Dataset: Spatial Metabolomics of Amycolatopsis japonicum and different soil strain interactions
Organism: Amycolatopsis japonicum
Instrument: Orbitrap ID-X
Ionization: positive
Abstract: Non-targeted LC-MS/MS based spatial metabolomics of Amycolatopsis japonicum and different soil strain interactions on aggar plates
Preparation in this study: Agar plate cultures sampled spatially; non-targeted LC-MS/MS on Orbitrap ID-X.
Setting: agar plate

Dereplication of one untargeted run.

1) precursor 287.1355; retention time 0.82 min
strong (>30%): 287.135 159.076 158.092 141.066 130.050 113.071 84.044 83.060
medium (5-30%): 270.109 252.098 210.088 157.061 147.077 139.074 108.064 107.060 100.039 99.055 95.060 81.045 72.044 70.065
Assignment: C11H19N4O5+; most likely C11H18N4O5 as [M+H]+. No structure assigned. Likely class: Carboxylic acids and derivatives. (p = 0.89).
Assigned peaks: 70.065 C4H8N+; 72.044 C3H6NO+; 81.045 C4H5N2+; 83.060 C4H7N2+; 84.044 C4H6NO+; 95.060 C5H7N2+; 99.055 C4H7N2O+; 100.039 C4H6NO2+; 107.060 C6H7N2+; 113.071 C5H9N2O+; 130.050 C5H8NO3+; 139.074 C6H9N3O+•; 141.066 C6H9N2O2+; 147.077 C5H11N2O3+; 157.061 C6H9N2O3+; 158.092 C6H12N3O2+; 159.076 C6H11N2O3+; 210.088 C9H12N3O3+; 252.098 C11H14N3O4+; 270.109 C11H16N3O5+; 287.135 precursor

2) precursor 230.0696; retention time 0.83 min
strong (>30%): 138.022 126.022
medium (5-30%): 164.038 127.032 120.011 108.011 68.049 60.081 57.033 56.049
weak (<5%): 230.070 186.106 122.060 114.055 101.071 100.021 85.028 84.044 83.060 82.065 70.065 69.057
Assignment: [M+H]+, C6H15NO6S, O=S(=O)(O)CCNC(CO)(CO)CO, TES [level 2]. Compound class: Organic acids and derivatives / Organic sulfonic acids and derivatives.
Assigned peaks: 56.049 C3H6N+; 57.033 C3H5O+; 108.011 C2H6NO2S+; 120.011 C3H6NO2S+; 126.022 C2H8NO3S+; 138.022 C3H8NO3S+; 164.038 C5H10NO3S+; 230.070 precursor

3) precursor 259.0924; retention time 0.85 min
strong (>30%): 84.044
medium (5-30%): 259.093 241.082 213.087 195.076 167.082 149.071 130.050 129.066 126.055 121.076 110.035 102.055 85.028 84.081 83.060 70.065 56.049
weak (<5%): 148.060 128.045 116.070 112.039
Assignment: Ion formula C10H15N2O6+; adduct and structure open. Likely class: Carboxylic acids and derivatives. (p = 1.00).
Assigned peaks: 56.049 C3H6N+; 70.065 C4H8N+; 83.060 C4H7N2+; 84.044 C4H6NO+; 84.081 C5H10N+; 85.028 C4H5O2+; 102.055 C4H8NO2+; 116.070 C5H10NO2+; 121.076 C7H9N2+; 126.055 C6H8NO2+; 129.066 C5H9N2O2+; 130.050 C5H8NO3+; 148.060 C5H10NO4+; 149.071 C8H9N2O+; 167.082 C8H11N2O2+; 195.076 C9H11N2O3+; 213.087 C9H13N2O4+; 241.082 C10H13N2O5+; 259.093 precursor

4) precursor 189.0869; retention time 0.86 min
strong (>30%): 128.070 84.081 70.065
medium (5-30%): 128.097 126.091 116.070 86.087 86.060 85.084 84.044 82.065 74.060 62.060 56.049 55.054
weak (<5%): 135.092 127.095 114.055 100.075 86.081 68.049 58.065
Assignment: Ion formula C7H13N2O4+; adduct and structure open. Possibly formed in the source. (p = 1.00).
Assigned peaks: 55.054 C4H7+; 56.049 C3H6N+; 62.060 C2H8NO+; 68.049 C4H6N+; 70.065 C4H8N+; 74.060 C3H8NO+; 82.065 C5H8N+; 84.044 C4H6NO+; 84.081 C5H10N+; 86.060 C4H8NO+; 116.070 C5H10NO2+; 128.070 C6H10NO2+

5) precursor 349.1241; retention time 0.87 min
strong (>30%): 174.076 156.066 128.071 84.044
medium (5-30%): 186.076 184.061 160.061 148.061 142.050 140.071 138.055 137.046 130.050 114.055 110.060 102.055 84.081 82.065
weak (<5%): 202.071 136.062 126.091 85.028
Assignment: C13H21N2O9+; most likely C13H20N2O9 as [M+H]+. No structure assigned. Likely class: Carboxylic acids and derivatives. (p = 0.86).
Assigned peaks: 82.065 C5H8N+; 84.044 C4H6NO+; 84.081 C5H10N+; 102.055 C4H8NO2+; 110.060 C6H8NO+; 114.055 C5H8NO2+; 128.071 C6H10NO2+; 130.050 C5H8NO3+; 137.046 C7H7NO2+•; 138.055 C7H8NO2+; 140.071 C7H10NO2+; 142.050 C6H8NO3+; 148.061 C5H10NO4+; 156.066 C7H10NO3+; 160.061 C6H10NO4+; 174.076 C7H12NO4+; 184.061 C8H10NO4+; 186.076 C8H12NO4+; 202.071 C8H12NO5+

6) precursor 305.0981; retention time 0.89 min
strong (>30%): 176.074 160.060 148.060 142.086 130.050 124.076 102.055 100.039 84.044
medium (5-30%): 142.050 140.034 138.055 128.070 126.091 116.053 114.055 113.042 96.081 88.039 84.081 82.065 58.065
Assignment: C11H17N2O8+; most likely C11H16N2O8 as [M+H]+. No structure assigned. (p = 0.95).
Structure candidates for C11H16N2O8 [M+H]+, most likely first: CC(=O)NC(CC(=O)NC(CCC(=O)O)C(=O)O)C(=O)O: 0.04; O=C(O)CCC(=O)NCC(=O)NC(CCC(=O)O)C(=O)O (in silico): 0.04; NC(CCC(=O)O)C(=O)C(=O)NC(CCC(=O)O)C(=O)O: 0.03; not listed: 0.89
Assigned peaks: 58.065 C3H8N+; 82.065 C5H8N+; 84.044 C4H6NO+; 84.081 C5H10N+; 88.039 C3H6NO2+; 96.081 C6H10N+; 100.039 C4H6NO2+; 102.055 C4H8NO2+; 114.055 C5H8NO2+; 124.076 C7H10NO+; 126.091 C7H12NO+; 128.070 C6H10NO2+; 130.050 C5H8NO3+; 138.055 C7H8NO2+; 140.034 C6H6NO3+; 142.050 C6H8NO3+; 142.086 C7H12NO2+; 148.060 C5H10NO4+; 160.060 C6H10NO4+

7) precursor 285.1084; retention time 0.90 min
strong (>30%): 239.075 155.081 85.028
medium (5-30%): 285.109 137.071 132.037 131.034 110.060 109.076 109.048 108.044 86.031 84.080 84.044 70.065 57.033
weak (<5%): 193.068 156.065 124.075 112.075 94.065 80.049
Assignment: Ion formula C12H17N2O6+; adduct and structure open. Likely class: Carboxylic acids and derivatives. (p = 0.99).
Assigned peaks: 57.033 C3H5O+; 70.065 C4H8N+; 80.049 C5H6N+; 84.044 C4H6NO+; 84.080 C5H10N+; 85.028 C4H5O2+; 94.065 C6H8N+; 108.044 C6H6NO+; 109.076 C6H9N2+; 110.060 C6H8NO+; 124.075 C7H10NO+; 131.034 C5H7O4+; 137.071 C7H9N2O+; 155.081 C7H11N2O2+; 285.109 precursor

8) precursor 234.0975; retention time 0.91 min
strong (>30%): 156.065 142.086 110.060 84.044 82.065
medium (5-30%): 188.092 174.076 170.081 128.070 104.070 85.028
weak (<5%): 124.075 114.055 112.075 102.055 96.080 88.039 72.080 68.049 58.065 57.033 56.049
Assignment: C9H16NO6+; most likely C9H15NO6 as [M+H]+. No structure assigned. (p = 1.00).
Structure candidates for C9H15NO6 [M+H]+, most likely first: COC(=O)C(C)NC(CCC(=O)O)C(=O)O (in silico): 0.15; not listed: 0.85
Assigned peaks: 56.049 C3H6N+; 82.065 C5H8N+; 84.044 C4H6NO+; 85.028 C4H5O2+; 104.070 C4H10NO2+; 110.060 C6H8NO+; 128.070 C6H10NO2+; 142.086 C7H12NO2+; 156.065 C7H10NO3+; 170.081 C8H12NO3+; 174.076 C7H12NO4+; 188.092 C8H14NO4+

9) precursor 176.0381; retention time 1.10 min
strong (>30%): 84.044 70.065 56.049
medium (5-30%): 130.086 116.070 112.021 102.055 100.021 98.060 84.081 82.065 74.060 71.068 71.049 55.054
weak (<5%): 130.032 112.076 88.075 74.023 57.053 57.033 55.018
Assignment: Ion formula C6H10NO3S+; adduct and structure open. (p = 0.96).
Assigned peaks: 55.018 C3H3O+; 55.054 C4H7+; 56.049 C3H6N+; 70.065 C4H8N+; 71.049 C4H7O+; 74.060 C3H8NO+; 82.065 C5H8N+; 84.044 C4H6NO+; 84.081 C5H10N+; 88.075 C4H10NO+; 98.060 C5H8NO+; 100.021 C4H6NS+; 102.055 C4H8NO2+; 112.021 C5H6NS+; 112.076 C6H10NO+; 116.070 C5H10NO2+; 130.032 C5H8NOS+

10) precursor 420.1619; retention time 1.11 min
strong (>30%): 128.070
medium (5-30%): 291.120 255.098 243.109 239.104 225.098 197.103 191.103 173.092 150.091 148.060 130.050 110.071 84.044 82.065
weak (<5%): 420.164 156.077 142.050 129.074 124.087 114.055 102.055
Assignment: C16H26N3O10+; most likely C16H25N3O10 as [M+H]+. No structure assigned. Likely class: Carboxylic acids and derivatives. (p = 0.99).
Assigned peaks: 82.065 C5H8N+; 84.044 C4H6NO+; 110.071 C5H8N3+; 128.070 C6H10NO2+; 130.050 C5H8NO3+; 148.060 C5H10NO4+; 150.091 C9H12NO+; 156.077 C6H10N3O2+; 173.092 C7H13N2O3+; 191.103 C7H15N2O4+; 291.120 C14H17N3O4+•; 420.164 precursor

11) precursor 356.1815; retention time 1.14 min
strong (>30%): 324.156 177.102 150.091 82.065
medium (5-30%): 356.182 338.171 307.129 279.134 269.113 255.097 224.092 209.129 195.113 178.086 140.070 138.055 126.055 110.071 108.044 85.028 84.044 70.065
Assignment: Ion formula C16H26N3O6+; adduct and structure open. (p = 0.93).
Assigned peaks: 70.065 C4H8N+; 82.065 C5H8N+; 84.044 C4H6NO+; 85.028 C4H5O2+; 108.044 C6H6NO+; 110.071 C5H8N3+; 126.055 C6H8NO2+; 138.055 C7H8NO2+; 140.070 C7H10NO2+; 150.091 C9H12NO+; 177.102 C10H13N2O+; 178.086 C10H12NO2+; 195.113 C10H15N2O2+; 209.129 C11H17N2O2+; 224.092 C11H14NO4+; 255.097 C11H15N2O5+; 269.113 C12H17N2O5+; 279.134 C14H19N2O4+; 307.129 C15H19N2O5+; 324.156 C15H22N3O5+; 338.171 C16H24N3O5+; 356.182 precursor

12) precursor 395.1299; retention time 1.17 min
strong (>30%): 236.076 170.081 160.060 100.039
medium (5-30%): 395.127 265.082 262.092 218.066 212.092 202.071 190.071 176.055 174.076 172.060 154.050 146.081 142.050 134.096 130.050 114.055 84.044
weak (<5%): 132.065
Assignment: C14H23N2O11+; most likely C14H22N2O11 as [M+H]+. No structure assigned. Likely class: Carboxylic acids and derivatives. (p = 0.94).
Assigned peaks: 84.044 C4H6NO+; 100.039 C4H6NO2+; 114.055 C5H8NO2+; 130.050 C5H8NO3+; 132.065 C5H10NO3+; 134.096 C9H12N+; 142.050 C6H8NO3+; 146.081 C6H12NO3+; 154.050 C7H8NO3+; 160.060 C6H10NO4+; 170.081 C8H12NO3+; 172.060 C7H10NO4+; 174.076 C7H12NO4+; 176.055 C6H10NO5+; 190.071 C7H12NO5+; 202.071 C8H12NO5+; 212.092 C10H14NO4+; 218.066 C8H12NO6+; 236.076 C8H14NO7+; 262.092 C10H16NO7+; 265.082 C12H13N2O5+; 395.127 precursor

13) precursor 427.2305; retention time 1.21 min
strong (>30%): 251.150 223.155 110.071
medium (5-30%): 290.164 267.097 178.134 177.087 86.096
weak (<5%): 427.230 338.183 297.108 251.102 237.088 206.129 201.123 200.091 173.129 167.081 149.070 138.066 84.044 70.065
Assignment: C18H31N6O6+; most likely C18H30N6O6 as [M+H]+. No structure assigned. (p = 0.98).
Assigned peaks: 86.096 C5H12N+; 110.071 C5H8N3+; 177.087 C6H13N2O4+; 178.134 C10H16N3+; 200.091 C9H14NO4+; 223.155 C11H19N4O+; 251.150 C12H19N4O2+; 267.097 C12H15N2O5+; 427.230 precursor

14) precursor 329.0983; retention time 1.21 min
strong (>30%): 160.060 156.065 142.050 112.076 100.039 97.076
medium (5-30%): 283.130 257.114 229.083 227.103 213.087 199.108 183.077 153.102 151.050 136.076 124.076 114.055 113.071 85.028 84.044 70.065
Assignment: Best ion formula, uncertain: C13H17N2O8+. (p = 0.81).
Structure candidates, most likely first: O=C(O)CCC(C(=O)O)N(CCN(CC(=O)O)CC(=O)O)CC(=O)O as [M+H-2H2O]+: 0.26; CC=C1NC(=O)COC(=O)CNC(=O)COC(=O)C(C)OC1=O as [M+H]+ (in silico): 0.04; not listed: 0.70
Assigned peaks: 70.065 C4H8N+; 84.044 C4H6NO+; 85.028 C4H5O2+; 97.076 C5H9N2+; 100.039 C4H6NO2+; 112.076 C6H10NO+; 113.071 C5H9N2O+; 114.055 C5H8NO2+; 124.076 C7H10NO+; 136.076 C8H10NO+; 142.050 C6H8NO3+; 151.050 C7H7N2O2+; 153.102 C8H13N2O+; 156.065 C7H10NO3+; 160.060 C6H10NO4+; 183.077 C8H11N2O3+; 199.108 C9H15N2O3+; 213.087 C9H13N2O4+; 227.103 C10H15N2O4+; 229.083 C9H13N2O5+; 257.114 C11H17N2O5+

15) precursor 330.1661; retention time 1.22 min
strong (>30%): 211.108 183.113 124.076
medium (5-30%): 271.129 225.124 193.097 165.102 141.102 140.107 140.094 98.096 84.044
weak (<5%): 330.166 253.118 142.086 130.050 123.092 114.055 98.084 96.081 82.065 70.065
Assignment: C14H24N3O6+; most likely C14H23N3O6 as [M+H]+. No structure assigned. Likely class: Carboxylic acids and derivatives. (p = 0.91).
Assigned peaks: 84.044 C4H6NO+; 98.096 C6H12N+; 124.076 C7H10NO+; 130.050 C5H8NO3+; 140.107 C8H14NO+; 141.102 C7H13N2O+; 165.102 C9H13N2O+; 183.113 C9H15N2O2+; 193.097 C10H13N2O2+; 211.108 C10H15N2O3+; 225.124 C11H17N2O3+; 253.118 C12H17N2O4+; 271.129 C12H19N2O5+; 330.166 precursor

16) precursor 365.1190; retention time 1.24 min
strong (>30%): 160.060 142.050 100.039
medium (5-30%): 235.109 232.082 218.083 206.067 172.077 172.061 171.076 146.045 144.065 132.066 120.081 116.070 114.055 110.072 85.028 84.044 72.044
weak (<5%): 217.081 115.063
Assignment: C13H21N2O10+; most likely C13H20N2O10 as [M+H]+. No structure assigned. (p = 0.94).
Assigned peaks: 72.044 C3H6NO+; 84.044 C4H6NO+; 85.028 C4H5O2+; 100.039 C4H6NO2+; 114.055 C5H8NO2+; 116.070 C5H10NO2+; 120.081 C8H10N+; 132.066 C5H10NO3+; 142.050 C6H8NO3+; 144.065 C6H10NO3+; 146.045 C5H8NO4+; 160.060 C6H10NO4+; 171.076 C7H11N2O3+; 172.061 C7H10NO4+; 217.081 C8H13N2O5+; 232.082 C9H14NO6+

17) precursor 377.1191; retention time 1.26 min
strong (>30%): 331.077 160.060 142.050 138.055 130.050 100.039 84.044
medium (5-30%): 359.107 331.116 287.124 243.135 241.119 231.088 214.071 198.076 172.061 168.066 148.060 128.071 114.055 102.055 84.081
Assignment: C14H21N2O10+; most likely C14H20N2O10 as [M+H]+. No structure assigned. Likely class: Carboxylic acids and derivatives. (p = 0.92).
Assigned peaks: 84.044 C4H6NO+; 84.081 C5H10N+; 100.039 C4H6NO2+; 102.055 C4H8NO2+; 114.055 C5H8NO2+; 128.071 C6H10NO2+; 130.050 C5H8NO3+; 138.055 C7H8NO2+; 142.050 C6H8NO3+; 148.060 C5H10NO4+; 160.060 C6H10NO4+; 168.066 C8H10NO3+; 172.061 C7H10NO4+; 198.076 C9H12NO4+; 214.071 C9H12NO5+; 231.088 C13H13NO3+•; 241.119 C11H17N2O4+; 243.135 C11H19N2O4+; 287.124 C12H19N2O6+; 331.077 C12H15N2O9+; 359.107 C14H19N2O9+

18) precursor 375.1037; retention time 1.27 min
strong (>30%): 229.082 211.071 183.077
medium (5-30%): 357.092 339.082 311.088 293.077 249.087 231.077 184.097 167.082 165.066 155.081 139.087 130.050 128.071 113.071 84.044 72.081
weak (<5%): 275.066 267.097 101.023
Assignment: C14H19N2O10+; most likely C14H18N2O10 as [M+H]+. No structure assigned. (p = 0.95).
Assigned peaks: 72.081 C4H10N+; 84.044 C4H6NO+; 101.023 C4H5O3+; 113.071 C5H9N2O+; 128.071 C6H10NO2+; 130.050 C5H8NO3+; 139.087 C7H11N2O+; 155.081 C7H11N2O2+; 165.066 C8H9N2O2+; 167.082 C8H11N2O2+; 183.077 C8H11N2O3+; 184.097 C9H14NO3+; 211.071 C9H11N2O4+; 229.082 C9H13N2O5+; 231.077 C12H11N2O3+; 249.087 C12H13N2O4+; 267.097 C12H15N2O5+; 275.066 C13H11N2O5+; 293.077 C13H13N2O6+; 311.088 C13H15N2O7+; 339.082 C14H15N2O8+; 357.092 C14H17N2O9+

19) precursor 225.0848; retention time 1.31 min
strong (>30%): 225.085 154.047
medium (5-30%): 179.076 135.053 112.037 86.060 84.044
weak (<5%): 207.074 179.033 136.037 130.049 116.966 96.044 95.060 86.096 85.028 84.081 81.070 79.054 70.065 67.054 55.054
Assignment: C8H14N2NaO4+; most likely C8H14N2O4 as [M+Na]+. No structure assigned. Likely class: Carboxylic acids and derivatives. (p = 0.95).
Structure candidates for C8H14N2O4 [M+Na]+, most likely first: Hydroxyprolyl-Alanine, CC(NC(=O)C1CC(O)CN1)C(=O)O: 0.41; 2-[[(2S)-2-acetamidopropanoyl]amino]propanoic acid, CC(=O)NC(C)C(=O)NC(C)C(=O)O: 0.04; not listed: 0.55
Assigned peaks: 84.044 C4H6NO+; 86.060 C4H8NO+; 112.037 C3H7NNaO2+; 135.053 C5H8N2NaO+; 154.047 C5H9NNaO3+; 225.085 precursor

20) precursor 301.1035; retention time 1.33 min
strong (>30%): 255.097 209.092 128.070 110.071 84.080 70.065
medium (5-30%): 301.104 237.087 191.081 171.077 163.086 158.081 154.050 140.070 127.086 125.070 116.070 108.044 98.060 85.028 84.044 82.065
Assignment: Ion formula C12H17N2O7+; adduct and structure open. Likely class: Carboxylic acids and derivatives. (p = 0.99).
Structure candidates for C12H16N2O7 [M+H]+, most likely first: O=C(O)CCC(NC(=O)C1=NC(C(=O)O)CCC1)C(=O)O (in silico): 0.19; not listed: 0.81
Assigned peaks: 70.065 C4H8N+; 82.065 C5H8N+; 84.044 C4H6NO+; 84.080 C5H10N+; 85.028 C4H5O2+; 98.060 C5H8NO+; 108.044 C6H6NO+; 116.070 C5H10NO2+; 125.070 C6H9N2O+; 127.086 C6H11N2O+; 128.070 C6H10NO2+; 140.070 C7H10NO2+; 154.050 C7H8NO3+; 158.081 C7H12NO3+; 163.086 C9H11N2O+; 171.077 C7H11N2O3+; 191.081 C10H11N2O2+; 209.092 C10H13N2O3+; 237.087 C11H13N2O4+; 255.097 C11H15N2O5+; 301.104 precursor

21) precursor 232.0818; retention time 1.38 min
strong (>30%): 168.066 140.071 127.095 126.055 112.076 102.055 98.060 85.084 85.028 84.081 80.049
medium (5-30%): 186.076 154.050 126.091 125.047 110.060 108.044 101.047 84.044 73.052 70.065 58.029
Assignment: C9H14NO6+; most likely C9H13NO6 as [M+H]+. No structure assigned. (p = 0.83).
Assigned peaks: 58.029 C2H4NO+; 70.065 C4H8N+; 80.049 C5H6N+; 84.044 C4H6NO+; 84.081 C5H10N+; 85.028 C4H5O2+; 98.060 C5H8NO+; 102.055 C4H8NO2+; 108.044 C6H6NO+; 110.060 C6H8NO+; 112.076 C6H10NO+; 125.047 C6H7NO2+•; 126.055 C6H8NO2+; 126.091 C7H12NO+; 140.071 C7H10NO2+; 154.050 C7H8NO3+; 168.066 C8H10NO3+; 186.076 C8H12NO4+

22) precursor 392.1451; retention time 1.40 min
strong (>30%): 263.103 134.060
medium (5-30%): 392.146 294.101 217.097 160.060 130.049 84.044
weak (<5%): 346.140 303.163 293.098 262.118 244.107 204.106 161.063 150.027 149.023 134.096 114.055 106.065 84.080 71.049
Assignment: Formula only (level 4): C18H21N3O7, [M+H]+.
Assigned peaks: 84.044 C4H6NO+; 130.049 C5H8NO3+; 134.060 C8H8NO+; 160.060 C6H10NO4+; 217.097 C12H13N2O2+; 263.103 C13H15N2O4+; 392.146 precursor

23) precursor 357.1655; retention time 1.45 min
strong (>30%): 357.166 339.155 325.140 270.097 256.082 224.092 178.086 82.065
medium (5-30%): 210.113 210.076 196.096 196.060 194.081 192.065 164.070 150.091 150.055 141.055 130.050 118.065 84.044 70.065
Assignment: C16H25N2O7+; most likely C16H24N2O7 as [M+H]+. No structure assigned. (p = 0.79).
Assigned peaks: 70.065 C4H8N+; 82.065 C5H8N+; 84.044 C4H6NO+; 118.065 C8H8N+; 130.050 C5H8NO3+; 141.055 C7H9O3+; 150.055 C8H8NO2+; 150.091 C9H12NO+; 164.070 C9H10NO2+; 178.086 C10H12NO2+; 192.065 C10H10NO3+; 194.081 C10H12NO3+; 196.060 C9H10NO4+; 196.096 C10H14NO3+; 210.076 C10H12NO4+; 210.113 C11H16NO3+; 224.092 C11H14NO4+; 256.082 C11H14NO6+; 270.097 C12H16NO6+; 325.140 C15H21N2O6+; 339.155 C16H23N2O6+; 357.166 precursor

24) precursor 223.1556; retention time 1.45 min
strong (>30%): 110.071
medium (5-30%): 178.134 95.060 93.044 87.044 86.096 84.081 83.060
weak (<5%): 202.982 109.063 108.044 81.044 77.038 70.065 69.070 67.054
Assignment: Ion formula C11H19N4O+; adduct and structure open. Likely class: Carboxylic acids and derivatives. (p = 1.00).
Assigned peaks: 81.044 C4H5N2+; 83.060 C4H7N2+; 84.081 C5H10N+; 86.096 C5H12N+; 93.044 C5H5N2+; 95.060 C5H7N2+; 110.071 C5H8N3+; 178.134 C10H16N3+

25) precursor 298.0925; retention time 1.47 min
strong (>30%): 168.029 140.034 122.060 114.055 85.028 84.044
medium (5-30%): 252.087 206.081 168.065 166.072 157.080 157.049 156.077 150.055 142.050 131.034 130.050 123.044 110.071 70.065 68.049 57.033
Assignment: Ion formula C13H16NO7+; adduct and structure open. (p = 0.97).
Assigned peaks: 57.033 C3H5O+; 68.049 C4H6N+; 70.065 C4H8N+; 84.044 C4H6NO+; 85.028 C4H5O2+; 114.055 C5H8NO2+; 122.060 C7H8NO+; 123.044 C7H7O2+; 130.050 C5H8NO3+; 131.034 C5H7O4+; 140.034 C6H6NO3+; 142.050 C6H8NO3+; 150.055 C8H8NO2+; 157.049 C7H9O4+; 168.029 C7H6NO4+; 168.065 C8H10NO3+; 206.081 C11H12NO3+; 252.087 C12H14NO5+
